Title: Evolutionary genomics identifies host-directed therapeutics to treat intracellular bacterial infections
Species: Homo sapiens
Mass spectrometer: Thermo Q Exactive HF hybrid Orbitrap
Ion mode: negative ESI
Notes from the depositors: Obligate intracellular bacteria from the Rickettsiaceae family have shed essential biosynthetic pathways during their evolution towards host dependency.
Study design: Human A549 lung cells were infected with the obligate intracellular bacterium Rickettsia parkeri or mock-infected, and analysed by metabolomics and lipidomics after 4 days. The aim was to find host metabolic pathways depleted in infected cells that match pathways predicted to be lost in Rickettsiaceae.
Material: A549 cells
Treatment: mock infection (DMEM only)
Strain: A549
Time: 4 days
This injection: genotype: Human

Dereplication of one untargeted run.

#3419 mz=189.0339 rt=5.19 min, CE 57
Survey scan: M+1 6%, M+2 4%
155.0461 (999, C6H7N2O3- (loss of H2S)), 74.0247 (908, C2H4NO2-), 143.0460 (705, C5H7N2O3- (loss of CH2S)), 189.0337 (273, precursor), 99.0566 (256, C4H7N2O- (loss of C2H2O2S)), 111.0563 (207, C5H7N2O- (loss of CH2O2S)), 100.9531 (148), 144.9591 (114), 70.0298 (92, C3H4NO-), 96.0328 (91), 110.8462 (53), 85.9299 (50), 109.0402 (44, C5H5N2O- (loss of CH4O2S)), 87.9759 (40)
Identity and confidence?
C6H9N2O3S-; most likely C6H10N2O3S as [M-H]-. No structure assigned. Likely class: Carboxylic acids and derivatives. Confidence 1.00.
Ranked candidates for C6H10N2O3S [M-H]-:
2-[[(4R)-1,3-thiazolidine-4-carbonyl]amino]acetic acid, O=C(O)CNC(=O)C1CSCN1 (in silico) (0.23)
other (0.77)

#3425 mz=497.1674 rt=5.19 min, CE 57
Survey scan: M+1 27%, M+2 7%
497.1670 (999, precursor), 171.9834 (995, C6H4O4S-•), 108.0215 (700, C6H4O2-•), 93.0345 (349, C6H5O-), 79.9574 (326), 172.9904 (176, C6H5O4S-), 166.1888 (80), 171.1320 (75), 187.0725 (72), 221.9663 (72)
What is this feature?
C24H33O7S2-; most likely C24H34O7S2 as [M-H]-. No structure assigned. Likely class: Benzene and substituted derivatives. Confidence 0.99.
Ranked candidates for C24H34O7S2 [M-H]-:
4-dodecyl-2-(4-sulfophenoxy)benzenesulfonic acid, CCCCCCCCCCCCc1ccc(S(=O)(=O)O)c(Oc2ccc(S(=O)(=O)O)cc2)c1 (0.22)
2-dodecyl-4-(4-sulfophenoxy)benzenesulfonic acid, CCCCCCCCCCCCc1cc(Oc2ccc(S(=O)(=O)O)cc2)ccc1S(=O)(=O)O (0.07)
2-dodecyl-6-(4-sulfophenoxy)benzenesulfonic acid, CCCCCCCCCCCCc1cccc(Oc2ccc(S(=O)(=O)O)cc2)c1S(=O)(=O)O (0.07)
2-dodecyl-3-(2-sulfophenoxy)benzenesulfonic acid, CCCCCCCCCCCCc1c(Oc2ccccc2S(=O)(=O)O)cccc1S(=O)(=O)O (0.05)
5-dodecyl-2-(4-sulfophenoxy)benzenesulfonic acid, CCCCCCCCCCCCc1ccc(Oc2ccc(S(=O)(=O)O)cc2)c(S(=O)(=O)O)c1 (0.04)
other (0.55)

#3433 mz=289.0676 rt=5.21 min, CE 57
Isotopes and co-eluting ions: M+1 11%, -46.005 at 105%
243.0616 (999, C9H11N2O6- (loss of CH2O2)), 63.9009 (222), 119.0315 (214), 223.0487 (185)
Best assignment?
Composition C10H13N2O8-; not identified further. Confidence 0.92.

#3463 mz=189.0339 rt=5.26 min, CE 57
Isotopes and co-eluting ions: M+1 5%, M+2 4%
155.0462 (999, C6H7N2O3- (loss of H2S)), 74.0247 (750, C2H4NO2-), 143.0461 (678, C5H7N2O3- (loss of CH2S)), 99.0564 (237, C4H7N2O- (loss of C2H2O2S)), 189.0341 (231, precursor), 111.0563 (211, C5H7N2O- (loss of CH2O2S)), 96.0329 (103, C4H4N2O-•), 70.0299 (92, C3H4NO-), 144.9593 (45), 100.9536 (40)
What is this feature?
Composition C6H9N2O3S-; not identified further. Likely class: Carboxylic acids and derivatives. Confidence 1.00.

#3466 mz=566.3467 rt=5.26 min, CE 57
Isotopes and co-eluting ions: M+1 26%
506.3248 (999, C25H49NO7P- (loss of C2H4O2)), 281.2485 (607, C18H33O2-), 78.9589 (209, O3P-), 224.0689 (50, C7H15NO5P-), 409.4060 (39), 119.1441 (34), 325.0664 (33), 80.0319 (33), 176.0637 (33), 134.8458 (32), 216.2382 (32)
What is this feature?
Lipid: LPC 18:1 (C26H52NO7P, [M+HCOO]-).

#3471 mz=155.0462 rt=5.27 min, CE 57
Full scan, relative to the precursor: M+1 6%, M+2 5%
87.0087 (999, C3H3O3- (loss of C3H4N2)), 111.0564 (318, C5H7N2O- (loss of CO2)), 70.0298 (312, C3H4NO- (loss of C3H3NO2)), 155.0464 (227, precursor), 96.0330 (187, C4H4N2O-•), 151.9739 (103), 84.0015 (103), 110.0419 (102)
What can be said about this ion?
Composition C6H7N2O3-; not identified further. Confidence 0.97.

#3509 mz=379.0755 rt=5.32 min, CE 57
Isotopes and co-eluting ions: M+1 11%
189.0331 (999), 74.0247 (531, C2H4NO2-), 155.0466 (325, C6H7N2O3-), 143.0462 (241, C5H7N2O3-), 69.9890 (177), 226.1101 (136)
What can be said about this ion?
Composition C12H19N4O6S2-; not identified further. Likely class: Carboxylic acids and derivatives. Confidence 0.95.

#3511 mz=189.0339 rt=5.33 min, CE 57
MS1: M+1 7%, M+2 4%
155.0462 (999, C6H7N2O3- (loss of H2S)), 74.0247 (840, C2H4NO2-), 143.0461 (721, C5H7N2O3- (loss of CH2S)), 99.0564 (246, C4H7N2O- (loss of C2H2O2S)), 189.0339 (241, precursor), 111.0563 (207, C5H7N2O- (loss of CH2O2S)), 96.0329 (123, C4H4N2O-•), 70.0298 (101, C3H4NO-), 109.0407 (35), 93.0459 (24), 155.0767 (20), 95.0253 (20)
Which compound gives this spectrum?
Composition C6H9N2O3S-; not identified further. Likely class: Carboxylic acids and derivatives. Confidence 1.00.

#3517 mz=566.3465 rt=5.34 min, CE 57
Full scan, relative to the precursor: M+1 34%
506.3257 (999, C25H49NO7P- (loss of C2H4O2)), 281.2488 (560, C18H33O2-), 78.9591 (278, O3P-), 365.1524 (35)
Which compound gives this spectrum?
C27H53NO9P-; most likely C26H52NO7P as [M+HCOO]-. No structure assigned. Likely class: Glycerophospholipids. Confidence 0.96.

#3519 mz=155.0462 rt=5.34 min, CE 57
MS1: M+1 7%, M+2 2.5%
70.0298 (999, C3H4NO- (loss of C3H3NO2)), 87.0089 (960, C3H3O3- (loss of C3H4N2)), 111.0564 (599, C5H7N2O- (loss of CO2)), 155.0462 (487, precursor), 96.0332 (454, C4H4N2O-•), 109.0408 (332, C5H5N2O- (loss of CH2O2)), 94.0298 (199, C5H4NO- (loss of CH3NO2)), 93.0456 (158, C5H5N2- (loss of CH2O3))
Best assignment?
Composition C6H7N2O3-; not identified further. Confidence 1.00.

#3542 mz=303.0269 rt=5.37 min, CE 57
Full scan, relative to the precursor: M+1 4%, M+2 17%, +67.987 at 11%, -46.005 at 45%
112.9852 (999, C2F3O2-), 68.9957 (812, CF3-), 151.0209 (255), 142.9187 (247), 104.9251 (216), 103.1430 (214)
What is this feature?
Composition C8H10F3N2O5S-; not identified further. Likely class: Carboxylic acids and derivatives. This ion alone may not settle the call. Confidence 0.98.

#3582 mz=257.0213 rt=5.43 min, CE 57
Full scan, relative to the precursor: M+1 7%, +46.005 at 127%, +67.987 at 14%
189.0340 (999, C6H9N2O3S- (loss of CHNaO2)), 155.0463 (411, C6H7N2O3-), 143.0460 (281, C5H7N2O3-), 74.0246 (259, C2H4NO2-), 221.8424 (149), 220.8450 (115), 111.0563 (95, C5H7N2O-), 215.9723 (77), 215.9477 (74)
Best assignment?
C7H10N2NaO5S-; most likely C6H10N2O3S as [M-H+HCOONa]-. No structure assigned. Likely class: Carboxylic acids and derivatives. This ion alone may not settle the call. Confidence 0.91.

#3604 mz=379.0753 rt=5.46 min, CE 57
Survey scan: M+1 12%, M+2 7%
189.0339 (999, C6H9N2O3S-), 155.0461 (489, C6H7N2O3-), 74.0247 (460, C2H4NO2-), 143.0457 (296, C5H7N2O3-), 111.0559 (96, C5H7N2O-), 99.0562 (63, C4H7N2O-), 96.0327 (47), 70.0298 (31), 369.1910 (31), 151.0575 (30)
What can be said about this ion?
Composition C12H19N4O6S2-; not identified further. Likely class: Carboxylic acids and derivatives. Confidence 0.95.

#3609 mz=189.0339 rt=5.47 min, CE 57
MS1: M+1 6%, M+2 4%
155.0462 (999, C6H7N2O3- (loss of H2S)), 74.0247 (915, C2H4NO2-), 143.0461 (704, C5H7N2O3- (loss of CH2S)), 99.0564 (264, C4H7N2O- (loss of C2H2O2S)), 189.0338 (221, precursor), 111.0563 (211, C5H7N2O- (loss of CH2O2S)), 70.0298 (116, C3H4NO-), 96.0329 (114, C4H4N2O-•), 109.0406 (21)
Best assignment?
Composition C6H9N2O3S-; not identified further. Likely class: Carboxylic acids and derivatives. Confidence 1.00.

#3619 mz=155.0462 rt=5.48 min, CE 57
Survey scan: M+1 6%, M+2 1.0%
70.0298 (999, C3H4NO- (loss of C3H3NO2)), 111.0563 (558, C5H7N2O- (loss of CO2)), 96.0330 (414, C4H4N2O-•), 155.0462 (370, precursor), 109.0409 (331, C5H5N2O- (loss of CH2O2)), 87.0087 (222, C3H3O3- (loss of C3H4N2)), 94.0297 (168, C5H4NO- (loss of CH3NO2)), 93.0460 (145, C5H5N2- (loss of CH2O3)), 95.0248 (111, C4H3N2O- (loss of C2H4O2)), 56.0503 (61, C3H6N- (loss of C3HNO3)), 84.0455 (57, C4H6NO- (loss of C2HNO2)), 81.0458 (55, C4H5N2- (loss of C2H2O3)), 66.0350 (54, C4H4N- (loss of C2H3NO3)), 128.0226 (50), 135.1578 (46), 59.0216 (45), 66.8927 (45)
What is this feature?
Composition C6H7N2O3-; not identified further. Confidence 1.00.

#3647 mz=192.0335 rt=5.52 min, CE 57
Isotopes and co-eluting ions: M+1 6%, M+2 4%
114.0560 (999, C5H8NO2- (loss of CH2O2S)), 192.0328 (180, precursor), 145.8622 (112), 103.9492 (78), 71.0138 (63, C3H3O2-), 61.9882 (59), 102.9487 (58), 85.9715 (57, C2NOS-), 56.0714 (56), 92.0971 (49)
Annotation?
C6H10NO4S-; most likely C6H11NO4S as [M-H]-. No structure assigned. Likely class: Carboxylic acids and derivatives. Confidence 0.98.
Ranked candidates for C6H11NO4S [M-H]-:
2-(1-carboxyethylamino)-3-sulfanylpropanoic acid, CC(NC(CS)C(=O)O)C(=O)O (0.16)
Lactoylcysteine, CC(O)C(=O)NC(CS)C(=O)O (0.16)
other (0.68)

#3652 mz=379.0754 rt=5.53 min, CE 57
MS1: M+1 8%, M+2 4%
189.0339 (999, C6H9N2O3S-), 155.0463 (482, C6H7N2O3-), 74.0248 (386, C2H4NO2-), 218.1316 (327), 143.0461 (252, C5H7N2O3-), 218.1535 (178), 302.6931 (153), 196.7810 (151), 151.0254 (135)
Which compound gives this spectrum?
Composition C12H19N4O6S2-; not identified further. Likely class: Carboxylic acids and derivatives. Confidence 0.95.

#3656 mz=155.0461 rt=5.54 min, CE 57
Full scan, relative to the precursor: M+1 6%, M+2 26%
97.0041 (999, C3HN2O2- (loss of C3H6O)), 114.0307 (984), 71.0245 (179, C2H3N2O- (loss of C4H4O2)), 89.0239 (159, C3H5O3- (loss of C3H2N2)), 51.0630 (131)
Identity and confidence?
Composition C6H7N2O3-; not identified further. Confidence 0.92.

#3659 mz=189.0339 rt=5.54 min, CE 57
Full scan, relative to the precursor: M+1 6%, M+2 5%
155.0462 (999, C6H7N2O3- (loss of H2S)), 74.0247 (701, C2H4NO2-), 143.0462 (680, C5H7N2O3- (loss of CH2S)), 189.0339 (243, precursor), 99.0564 (196, C4H7N2O- (loss of C2H2O2S)), 111.0564 (175, C5H7N2O- (loss of CH2O2S)), 96.0330 (98), 70.0298 (88, C3H4NO-), 143.8648 (28), 109.0405 (22), 95.0252 (20), 100.9535 (20)
Best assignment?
Composition C6H9N2O3S-; not identified further. Likely class: Carboxylic acids and derivatives. Confidence 1.00.

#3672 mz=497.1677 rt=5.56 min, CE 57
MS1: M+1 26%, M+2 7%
497.1666 (999, precursor), 171.9834 (881, C6H4O4S-•), 108.0216 (510, C6H4O2-•), 79.9574 (370), 93.0345 (322, C6H5O-), 172.9909 (86, C6H5O4S-), 79.9619 (62), 80.8676 (61), 345.3242 (55), 222.9610 (51), 289.0523 (49), 100.9409 (43)
Which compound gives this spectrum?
C24H33O7S2-; most likely C24H34O7S2 as [M-H]-. No structure assigned. Likely class: Benzene and substituted derivatives. Confidence 0.98.
Ranked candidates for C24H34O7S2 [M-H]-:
4-dodecyl-2-(4-sulfophenoxy)benzenesulfonic acid, CCCCCCCCCCCCc1ccc(S(=O)(=O)O)c(Oc2ccc(S(=O)(=O)O)cc2)c1 (0.22)
2-dodecyl-4-(4-sulfophenoxy)benzenesulfonic acid, CCCCCCCCCCCCc1cc(Oc2ccc(S(=O)(=O)O)cc2)ccc1S(=O)(=O)O (0.07)
2-dodecyl-6-(4-sulfophenoxy)benzenesulfonic acid, CCCCCCCCCCCCc1cccc(Oc2ccc(S(=O)(=O)O)cc2)c1S(=O)(=O)O (0.07)
2-dodecyl-3-(2-sulfophenoxy)benzenesulfonic acid, CCCCCCCCCCCCc1c(Oc2ccccc2S(=O)(=O)O)cccc1S(=O)(=O)O (0.05)
5-dodecyl-2-(4-sulfophenoxy)benzenesulfonic acid, CCCCCCCCCCCCc1ccc(Oc2ccc(S(=O)(=O)O)cc2)c(S(=O)(=O)O)c1 (0.04)
other (0.55)

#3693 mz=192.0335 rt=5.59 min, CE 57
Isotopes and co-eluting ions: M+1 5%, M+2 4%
114.0560 (999, C5H8NO2- (loss of CH2O2S)), 192.0338 (108, precursor), 71.0138 (88, C3H3O2-), 145.8624 (71), 163.8725 (61), 105.0012 (50, C3H5O2S- (loss of C3H5NO2)), 158.0452 (29), 104.9180 (26), 117.1126 (25)
Identity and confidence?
C6H10NO4S-; most likely C6H11NO4S as [M-H]-. No structure assigned. Likely class: Carboxylic acids and derivatives. Confidence 0.99.
Ranked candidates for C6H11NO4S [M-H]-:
2-(1-carboxyethylamino)-3-sulfanylpropanoic acid, CC(NC(CS)C(=O)O)C(=O)O (0.16)
2-(2-sulfanylethylamino)butanedioic acid, O=C(O)CC(NCCS)C(=O)O (0.05)
other (0.79)

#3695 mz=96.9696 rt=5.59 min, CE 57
78.9591 (999, O3P- (loss of H2O)), 96.9697 (129, precursor), 83.9025 (21)
Annotation?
Composition H2O4P-; not identified further. May be an in-source fragment. Confidence 0.98.

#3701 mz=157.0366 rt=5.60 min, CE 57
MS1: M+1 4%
97.0043 (999, C3HN2O2- (loss of CH4N2O)), 114.0308 (714, C3H4N3O2- (loss of HNCO)), 71.0253 (131, C2H3N2O- (loss of C2H2N2O2)), 140.0101 (94, C4H2N3O3- (loss of NH3)), 59.0252 (76), 157.0366 (62, precursor), 98.8514 (47), 133.9108 (45)
What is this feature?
Neutral formula C4H6N4O3 ([M-H]-); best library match Allantoin, SMILES N=C(O)NC1N=C(O)N=C1O. Could also be allantonin (NC(=O)Nc1[nH]c(=O)[nH]c1O). (Organoheterocyclic compounds / Azoles)

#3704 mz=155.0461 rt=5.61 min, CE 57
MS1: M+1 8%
70.0300 (999, C3H4NO- (loss of C3H3NO2)), 111.0567 (593, C5H7N2O- (loss of CO2)), 87.0089 (483, C3H3O3- (loss of C3H4N2)), 59.9786 (271)
Which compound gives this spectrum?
Composition C6H7N2O3-; not identified further. Confidence 0.98.

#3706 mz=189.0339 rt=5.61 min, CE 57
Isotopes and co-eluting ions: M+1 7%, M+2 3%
155.0461 (999, C6H7N2O3- (loss of H2S)), 74.0247 (799, C2H4NO2-), 143.0461 (660, C5H7N2O3- (loss of CH2S)), 189.0338 (245, precursor), 99.0564 (244, C4H7N2O- (loss of C2H2O2S)), 111.0563 (194, C5H7N2O- (loss of CH2O2S)), 96.0330 (122, C4H4N2O-•), 70.0300 (84, C3H4NO-), 143.8650 (60), 100.9530 (46), 144.9585 (28), 144.9439 (27), 161.8754 (26), 109.0404 (23), 61.9882 (23), 155.0778 (22)
Best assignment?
C6H9N2O3S-; most likely C6H10N2O3S as [M-H]-. No structure assigned. Likely class: Carboxylic acids and derivatives. Confidence 1.00.
Ranked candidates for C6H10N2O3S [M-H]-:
2-[[(4R)-1,3-thiazolidine-4-carbonyl]amino]acetic acid, O=C(O)CNC(=O)C1CSCN1 (in silico) (0.23)
other (0.77)
